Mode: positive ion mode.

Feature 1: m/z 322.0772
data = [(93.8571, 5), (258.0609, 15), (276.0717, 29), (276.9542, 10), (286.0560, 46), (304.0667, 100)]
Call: C11H16NO10+; most likely C11H15NO10 as [M+H]+. No structure assigned. Class: Carboxylic acids and derivatives. Eluted at 1.1 min.
Peak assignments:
  304.0667 C11H14NO9+ (H2O lost)
  286.0560 C11H12NO8+ (2 H2O lost)
  276.0717 C10H14NO8+ (CH2O2 lost)
  258.0609 C10H12NO7+ (CH2O2 + H2O lost)

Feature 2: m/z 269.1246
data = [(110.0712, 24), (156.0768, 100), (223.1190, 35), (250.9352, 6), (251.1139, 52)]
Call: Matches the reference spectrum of N-Acetyl-L-carnosine. Formula C11H16N4O4, ion [M+H]+, structure CC(=O)NCCC(=O)NC(Cc1cnc[nH]1)C(=O)O. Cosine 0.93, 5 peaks. Eluted at 1.0 min.
Peak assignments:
  251.1139 C11H15N4O3+ (H2O lost)
  223.1190 C10H15N4O2+ (CH2O2 lost)
  156.0768 C6H10N3O2+ (*NC(Cc1cnc[nH]1)C(=O)O)
  110.0712 C5H8N3+ histidine immonium

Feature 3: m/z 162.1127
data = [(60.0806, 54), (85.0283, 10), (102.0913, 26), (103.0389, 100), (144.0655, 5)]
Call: Composition C7H16NO3+; not identified further. Eluted at 1.0 min.
Peak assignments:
  103.0389 C4H7O3+ (C3H9N lost)
  102.0913 C5H12NO+ (C2H4O2 lost)
  85.0283 C4H5O2+ (C3H11NO lost)
  60.0806 C3H10N+ (C4H6O3 lost)

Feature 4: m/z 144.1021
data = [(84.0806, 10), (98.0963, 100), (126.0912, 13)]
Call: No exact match. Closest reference: a known compound, CC(O)CNC1(C(=O)O)CCCC1 ([M+H]+ 188.1281), shifted by -44.0262 (-C2H4O). Ion C7H14NO2+, neutral C7H13NO2. The formula is firmer than the structure. Eluted at 1.0 min.
Peak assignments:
  126.0912 C7H12NO+ (H2O lost)
  98.0963 C6H12N+ (CH2O2 lost)
  84.0806 C5H10N+ (C2H4O2 lost)

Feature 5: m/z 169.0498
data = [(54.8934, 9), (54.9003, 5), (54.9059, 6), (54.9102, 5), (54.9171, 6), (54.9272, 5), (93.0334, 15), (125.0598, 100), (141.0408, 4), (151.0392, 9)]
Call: C8H9O4+; most likely C8H8O4 as [M+H]+. No structure assigned. Eluted at 2.6 min.
Peak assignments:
  151.0392 C8H7O3+ (H2O lost)
  125.0598 C7H9O2+ (CO2 lost)
  93.0334 C6H5O+ (C2H4O3 lost)

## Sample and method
Sample origin: Homo sapiens
Instrument: LTQ Orbitrap
Run details: method: positive ionization, DDA, LTQ Orbitrap; treatment: blueberry (Vaccinium corymbosum) supplement; time: 240 min; material: urine
Title: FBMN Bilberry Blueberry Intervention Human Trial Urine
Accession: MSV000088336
